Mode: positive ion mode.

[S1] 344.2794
76.040	51	C2H6NO2+
82.061	4
95.087	12	C7H11+
97.101	12	C7H13+
109.090	5
111.081	5	C7H11O+
113.082	5
113.097	6	C7H13O+
113.131	5
121.103	9
122.106	7
133.102	6	C10H13+
139.113	4
143.022	4
149.136	8
151.084	4
163.073	7
177.165	5
185.062	4
211.059	4
234.216	5
242.055	5
251.231	10
264.271	6
279.230	4	C18H31O2+ (CH7NO2 lost)
280.264	6	C18H34NO+ (CH2O2 + H2O lost)
281.265	10
293.206	7
298.207	6
326.271	100	C19H36NO3+ (H2O lost)
327.268	13
329.278	4
342.192	4
342.218	6
342.254	6
344.277	86	C19H38NO4+ (precursor)
Annotation: Composition C19H38NO4+; not identified further. Likely class: Carboxylic acids and derivatives. Elutes at 8.0 min.

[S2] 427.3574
95.086	7	C7H11+
107.087	6
109.103	7
119.085	7	C9H11+
121.102	17	C9H13+
133.103	13
135.113	7
149.133	7	C11H17+
151.075	12	C9H11O2+
159.117	13	C12H15+
161.134	9	C12H17+
173.132	8	C13H17+
175.150	8
177.163	31	C13H21+
187.150	10
189.164	15	C14H21+
191.178	7	C14H23+
199.149	6	C15H19+
201.163	12	C15H21+
203.181	17	C15H23+
205.160	8	C14H21O+
207.174	7	C14H23O+
215.179	11	C16H23+
217.197	6	C16H25+
219.174	6	C15H23O+
227.181	6	C17H23+
233.189	9	C16H25O+ (C13H22O lost)
245.190	6	C17H25O+ (C12H22O lost)
271.206	17	C19H27O+ (C10H20O lost)
313.254	6	C22H33O+ (C7H14O lost)
327.278	6
391.333	8	C29H43+ (2 H2O lost)
409.346	59	C29H45O+ (H2O lost)
410.347	11
425.339	8
427.358	100	C29H47O2+ (precursor)
Annotation: Composition C29H47O2+; not identified further. Elutes at 8.1 min.

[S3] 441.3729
95.085	14	C7H11+
109.102	16	C8H13+
111.081	13	C7H11O+
121.101	7	C9H13+
123.115	5	C9H15+
133.101	7	C10H13+
135.116	14	C10H15+
137.133	10	C10H17+
139.113	6	C9H15O+
147.116	9	C11H15+
149.132	8	C11H17+
159.113	6
161.134	13
163.150	8
173.133	6	C13H17+
175.147	8	C13H19+
177.163	10	C13H21+
187.150	13
189.166	7
191.178	9	C14H23+
195.174	14	C13H23O+
201.162	13	C15H21+
203.180	14	C15H23+
215.183	6
219.173	11	C15H23O+
221.188	10	C15H25O+
229.199	19
230.200	6
233.192	5
245.192	9	C17H25O+ (C13H24O lost)
247.207	9	C17H27O+ (C13H22O lost)
423.322	8
423.362	37	C30H47O+ (H2O lost)
424.368	9
439.354	10
441.372	100	C30H49O2+ (precursor)
Annotation: Composition C30H49O2+; not identified further. Likely class: Prenol lipids. Elutes at 8.0 min.

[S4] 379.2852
111.119	4
123.044	68	C7H7O2+
124.045	6
137.125	4
333.280	10	C22H37O2+ (CH2O2 lost)
334.276	3
357.229	3
361.207	5
361.275	100	C23H37O3+ (H2O lost)
362.276	17
377.265	5
379.284	80	C23H39O4+ (precursor)
Annotation: C23H39O4+; most likely C23H38O4 as [M+H]+. No structure assigned. Elutes at 8.1 min.
Possible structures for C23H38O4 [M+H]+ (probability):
- 17-(3,5-dihydroxyphenyl)heptadecanoic acid, O=C(O)CCCCCCCCCCCCCCCCc1cc(O)cc(O)c1 (in silico): 0.10
- not listed: 0.90

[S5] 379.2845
95.087	5
109.100	4	C8H13+
123.044	81	C7H7O2+
124.047	4
137.061	5	C8H9O2+
163.075	4	C10H11O2+
333.278	8	C22H37O2+ (CH2O2 lost)
334.286	3
361.275	100	C23H37O3+ (H2O lost)
362.276	20
377.262	5
379.285	62	C23H39O4+ (precursor)
Annotation: Composition C23H39O4+; not identified further. Elutes at 8.1 min.

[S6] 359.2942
81.071	5	C6H9+
95.086	9	C7H11+
107.086	5	C8H11+
109.101	10	C8H13+
121.100	7	C9H13+
123.119	5
133.101	7	C10H13+
135.115	21	C10H15+
147.118	6
149.132	22	C11H17+
151.114	3
163.112	4	C11H15O+ (C13H24O lost)
163.147	15	C12H19+ (C12H20O2 lost)
167.105	4
175.149	5	C13H19+ (C11H20O2 lost)
177.126	3	C12H17O+ (C12H22O lost)
177.164	8	C13H21+ (C11H18O2 lost)
181.116	5
185.080	4
189.166	4
191.143	5	C13H19O+ (C11H20O lost)
191.181	4
195.139	12	C12H19O2+ (C12H20 lost)
196.142	3
203.180	7	C15H23+ (C9H16O2 lost)
209.153	7	C13H21O2+ (C11H18 lost)
217.195	6	C16H25+ (C8H14O2 lost)
223.167	4
237.184	3	C15H25O2+ (C9H14 lost)
245.231	6
249.186	10	C16H25O2+ (C8H14 lost)
277.214	5	C18H29O2+ (C6H10 lost)
323.274	9	C24H35+ (2 H2O lost)
341.283	14	C24H37O+ (H2O lost)
342.286	4
359.294	100	C24H39O2+ (precursor)
Annotation: Composition C24H39O2+; not identified further. Likely class: Steroids and steroid derivatives. Elutes at 7.8 min.

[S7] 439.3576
109.099	10
119.083	7
121.101	12	C9H13+
133.100	14	C10H13+
135.116	8	C10H15+
140.068	9
147.116	8	C11H15+
157.098	7
159.118	11
161.134	9
163.147	8	C12H19+
173.133	10	C13H17+
175.147	11	C13H19+
177.163	18	C13H21+
183.113	8
187.150	15
189.169	7
197.135	6
199.149	10	C15H19+
201.166	12
203.178	14	C15H23+
205.157	9	C14H21O+
213.165	7	C16H21+
219.176	9
231.177	10
233.191	7	C16H25O+
245.189	9	C17H25O+ (C13H22O lost)
257.189	8	C18H25O+ (C12H22O lost)
271.207	9	C19H27O+ (C11H20O lost)
363.305	7	C27H39+ (C3H8O2 lost)
421.284	8
421.348	24	C30H45O+ (H2O lost)
423.354	7
437.199	7
437.337	8
439.358	100	C30H47O2+ (precursor)
Annotation: Composition C30H47O2+; not identified further. Elutes at 7.7 min.

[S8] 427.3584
81.071	3	C6H9+
95.085	7	C7H11+
109.101	5	C8H13+
119.086	4	C9H11+
121.102	7	C9H13+
123.117	3	C9H15+
133.102	6	C10H13+
135.117	5	C10H15+
145.101	3	C11H13+
147.117	5	C11H15+
149.132	6	C11H17+
151.076	6	C9H11O2+
159.117	5	C12H15+
161.132	5	C12H17+
163.147	4	C12H19+
175.148	6	C13H19+
177.163	40	C13H21+
178.167	4
187.150	4
189.165	10	C14H21+
191.179	6	C14H23+
193.158	4	C13H21O+
201.165	5	C15H21+
203.179	6	C15H23+
205.161	5
207.176	3
215.178	4	C16H23+
219.175	9	C15H23O+
233.190	7	C16H25O+ (C13H22O lost)
245.190	4	C17H25O+ (C12H22O lost)
327.265	4
391.336	5	C29H43+ (2 H2O lost)
409.346	45	C29H45O+ (H2O lost)
410.349	11
425.341	4
427.358	100	C29H47O2+ (precursor)
Annotation: Composition C29H47O2+; not identified further. Elutes at 8.1 min.

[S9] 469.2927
83.085	3
97.101	3
98.984	20	H4O4P+
111.118	3
155.010	100	C3H8O5P+
156.013	5
173.020	29	C3H10O6P+
205.158	4	C14H21O+
229.046	49	C6H14O7P+
297.281	4	C19H37O2+ (C3H9O6P lost)
395.252	12	C19H40O6P+ (C3H6O2 lost)
425.343	9
426.344	5
469.291	60	C22H46O8P+ (precursor)
Annotation: Lipid LPG O-16:1 (C22H45O8P, [M+H]+); chains and positions are not fixed. Elutes at 7.8 min.

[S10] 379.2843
123.043	91	C7H7O2+
124.049	7
137.060	5	C8H9O2+
277.214	3
333.273	8
361.274	100	C23H37O3+ (H2O lost)
362.277	15
363.287	3
377.256	4
379.283	61	C23H39O4+ (precursor)
Annotation: Composition C23H39O4+; not identified further. Elutes at 8.1 min.

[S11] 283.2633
81.070	10	C6H9+
83.086	20	C6H11+
85.102	18	C6H13+ (C12H22O2 lost)
95.086	12	C7H11+ (C11H24O2 lost)
97.065	10	C6H9O+ (C12H26O lost)
97.102	16	C7H13+ (C11H22O2 lost)
111.080	11	C7H11O+ (C11H24O lost)
111.117	11	C8H15+ (C10H20O2 lost)
115.076	8	C6H11O2+ (C12H24 lost)
121.101	11	C9H13+ (C9H22O2 lost)
123.117	10	C9H15+ (C9H20O2 lost)
125.096	15	C8H13O+ (C10H22O lost)
129.091	14	C7H13O2+ (C11H22 lost)
135.116	22	C10H15+ (C8H20O2 lost)
139.111	20	C9H15O+ (C9H20O lost)
143.106	14	C8H15O2+ (C10H20 lost)
149.132	20	C11H17+ (C7H18O2 lost)
153.128	19	C10H17O+ (C8H18O lost)
157.122	13	C9H17O2+ (C9H18 lost)
163.148	17
167.142	16	C11H19O+ (C7H16O lost)
171.138	16	C10H19O2+ (C8H16 lost)
177.165	13
181.157	15	C12H21O+ (C6H14O lost)
185.153	10	C11H21O2+ (C7H14 lost)
191.179	8
195.175	13	C13H23O+ (C5H12O lost)
199.169	17	C12H23O2+ (C6H12 lost)
209.190	10	C14H25O+ (C4H10O lost)
213.186	13	C13H25O2+ (C5H10 lost)
227.199	9	C14H27O2+ (C4H8 lost)
247.241	53	C18H31+ (2 H2O lost)
248.246	9
265.253	100	C18H33O+ (H2O lost)
266.256	22
283.263	49	C18H35O2+ (precursor)
Annotation: Composition C18H35O2+; not identified further. Elutes at 8.1 min.

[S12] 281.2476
81.071	16	C6H9+
83.051	8
83.086	35	C6H11+ (C12H22O2 lost)
95.086	20	C7H11+ (C11H22O2 lost)
97.065	11	C6H9O+ (C12H24O lost)
97.101	50	C7H13+ (C11H20O2 lost)
109.101	12	C8H13+ (C10H20O2 lost)
111.117	31	C8H15+ (C10H18O2 lost)
119.085	9	C9H11+ (C9H22O2 lost)
121.103	10
125.131	14	C9H17+ (C9H16O2 lost)
133.101	17	C10H13+ (C8H20O2 lost)
135.114	10
137.095	9
139.147	15	C10H19+ (C8H14O2 lost)
149.132	11	C11H17+ (C7H16O2 lost)
151.112	10	C10H15O+ (C8H18O lost)
161.133	14
163.147	10	C12H19+ (C6H14O2 lost)
165.128	17	C11H17O+ (C7H16O lost)
165.162	8
167.144	8	C11H19O+ (C7H14O lost)
179.143	14	C12H19O+ (C6H14O lost)
179.181	16
183.139	18	C11H19O2+ (C7H14 lost)
185.151	11
189.165	13
193.158	11	C13H21O+ (C5H12O lost)
207.172	8
211.168	11	C13H23O2+ (C5H10 lost)
221.225	11	C16H29+ (C2H4O2 lost)
225.183	13	C14H25O2+ (C4H8 lost)
245.227	56	C18H29+ (2 H2O lost)
263.237	100	C18H31O+ (H2O lost)
264.236	16
281.247	43	C18H33O2+ (precursor)
Annotation: C18H33O2+; most likely C18H32O2 as [M+H]+. No structure assigned. Likely class: Fatty Acyls. Elutes at 7.7 min.

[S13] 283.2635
81.070	12	C6H9+
83.086	14	C6H11+
85.101	22	C6H13+ (C12H22O2 lost)
95.084	10
97.064	8	C6H9O+ (C12H26O lost)
97.101	21	C7H13+ (C11H22O2 lost)
99.117	9	C7H15+ (C11H20O2 lost)
111.081	13	C7H11O+ (C11H24O lost)
111.117	12	C8H15+ (C10H20O2 lost)
115.076	9	C6H11O2+ (C12H24 lost)
121.101	14	C9H13+ (C9H22O2 lost)
125.096	13	C8H13O+ (C10H22O lost)
129.091	11	C7H13O2+ (C11H22 lost)
135.118	21	C10H15+ (C8H20O2 lost)
139.113	15	C9H15O+ (C9H20O lost)
143.106	14	C8H15O2+ (C10H20 lost)
149.133	16	C11H17+ (C7H18O2 lost)
153.128	24	C10H17O+ (C8H18O lost)
157.123	10	C9H17O2+ (C9H18 lost)
163.148	16
167.142	10	C11H19O+ (C7H16O lost)
171.137	9	C10H19O2+ (C8H16 lost)
181.161	13
185.154	13	C11H21O2+ (C7H14 lost)
191.181	11
195.174	10	C13H23O+ (C5H12O lost)
199.169	12	C12H23O2+ (C6H12 lost)
209.192	10
213.183	9	C13H25O2+ (C5H10 lost)
227.201	8	C14H27O2+ (C4H8 lost)
247.242	57	C18H31+ (2 H2O lost)
248.247	14
265.253	100	C18H33O+ (H2O lost)
266.256	15
281.246	15
283.264	29	C18H35O2+ (precursor)
Annotation: Composition C18H35O2+; not identified further. May be an in-source fragment. Elutes at 8.1 min.

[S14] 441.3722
81.070	6	C6H9+
95.086	13	C7H11+
107.085	8	C8H11+
109.101	11	C8H13+
111.081	6	C7H11O+
119.086	11	C9H11+
121.099	13
123.116	13	C9H15+
125.098	6
133.100	13	C10H13+
135.116	17	C10H15+
145.099	10
149.131	21
159.117	16	C12H15+
161.133	16	C12H17+
175.145	9
177.164	9	C13H21+
187.149	9	C14H19+
189.163	10	C14H21+
193.159	10	C13H21O+
203.180	16	C15H23+
207.174	8	C14H23O+
217.195	10	C16H25+
219.171	12
229.196	12	C17H25+
247.209	24
275.234	7
287.237	6	C20H31O+ (C10H18O lost)
301.254	9	C21H33O+ (C9H16O lost)
411.359	7	C29H47O+ (CH2O lost)
423.360	47	C30H47O+ (H2O lost)
424.363	10
425.336	7
425.373	7
439.279	7
441.372	100	C30H49O2+ (precursor)
Annotation: Composition C30H49O2+; not identified further. Likely class: Prenol lipids. Elutes at 7.9 min.

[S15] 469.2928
83.086	3
97.101	4	C7H13+
98.985	23	H4O4P+
155.010	100	C3H8O5P+
173.022	24	C3H10O6P+
205.160	5	C14H21O+
229.047	52	C6H14O7P+
230.056	3
297.281	4	C19H37O2+ (C3H9O6P lost)
395.255	12	C19H40O6P+ (C3H6O2 lost)
425.342	6
469.293	62	C22H46O8P+ (precursor)
Annotation: Lipid LPG O-16:1 (C22H45O8P, [M+H]+); chains and positions are not fixed. Elutes at 7.9 min.

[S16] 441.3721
95.086	14	C7H11+
109.102	7	C8H13+
111.080	6	C7H11O+
119.085	5	C9H11+
121.101	7	C9H13+
123.116	4	C9H15+
133.100	7
135.117	9	C10H15+
137.132	5	C10H17+
147.117	7	C11H15+
149.134	6
159.119	4
161.133	7	C12H17+
163.148	7	C12H19+
175.145	6
177.163	6	C13H21+
187.149	8	C14H19+
189.161	5
191.178	4	C14H23+
195.173	15	C13H23O+
196.178	4
199.148	5	C15H19+
201.164	9	C15H21+
203.179	11	C15H23+
219.172	9	C15H23O+
221.191	11	C15H25O+
227.181	5	C17H23+
229.195	13	C17H25+
233.190	5	C16H25O+
245.189	5	C17H25O+ (C13H24O lost)
247.205	9	C17H27O+ (C13H22O lost)
315.183	5
423.362	41	C30H47O+ (H2O lost)
424.366	8
439.357	7
441.372	100	C30H49O2+ (precursor)
Annotation: C30H49O2+; most likely C30H48O2 as [M+H]+. No structure assigned. Likely class: Prenol lipids. Elutes at 8.1 min.
Possible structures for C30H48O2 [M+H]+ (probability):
- Soyaspongenol C, CC1(C)C=CC2(C)CCC3(C)C(=CCC4C5(C)CCC(O)C(C)(CO)C5CCC43C)C2C1: 0.46
- Karounidiol, CC1(CO)CCC2(C)CCC3(C)C4=CCC5C(C)(CCC(O)C5(C)C)C4=CCC3(C)C2C1: 0.15
- CC1(CO)CCC2(C)CCC3(C)C(=C2C1)C=CC1C2(C)CCC(O)C(C)(C)C2CCC13C: 0.03
- not listed: 0.36

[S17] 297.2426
81.070	6	C6H9+
95.087	14	C7H11+
99.080	24	C6H11O+ (C12H22O2 lost)
100.083	4
107.084	4
109.099	4
121.100	3
123.117	5	C9H15+ (C9H18O3 lost)
139.110	6
146.105	3
147.115	8
151.115	4
153.129	3
161.134	3
163.146	9
165.127	4
179.143	3
181.160	7	C12H21O+ (C6H12O2 lost)
209.150	3
243.213	5
251.237	4
261.226	9
266.166	4
275.178	5
276.171	3
278.240	4
279.162	4
279.231	100	C18H31O2+ (H2O lost)
280.237	22
286.683	8
295.308	3
297.242	29	C18H33O3+ (precursor)
Annotation: C18H33O3+; most likely C18H32O3 as [M+H]+. No structure assigned. Elutes at 7.9 min.

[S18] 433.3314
85.065	2
113.060	2
119.085	2	C9H11+
120.013	2
133.102	2
143.103	1
145.102	1
147.117	5	C11H15+
159.116	2	C12H15+
161.132	7	C12H17+
173.132	5	C13H17+
178.051	2
179.035	6
196.064	7
255.210	33	C19H27+ (C8H18O4 lost)
256.215	6
273.221	46	C19H29O+ (C8H16O3 lost)
274.225	8
326.268	3
357.278	4	C24H37O2+ (C3H8O2 lost)
358.241	6
359.245	2
413.376	2
415.320	28	C27H43O3+ (H2O lost)
416.325	7
431.315	2
433.331	100	C27H45O4+ (precursor)
Annotation: C27H45O4+; most likely C27H44O4 as [M+H]+. No structure assigned. Elutes at 7.9 min.

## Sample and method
Organism or sample type: Mus musculus
Instrument: maXis
Material: cecum
Treatment: control with PIC
Title: CalTech murine model autism study
Keywords: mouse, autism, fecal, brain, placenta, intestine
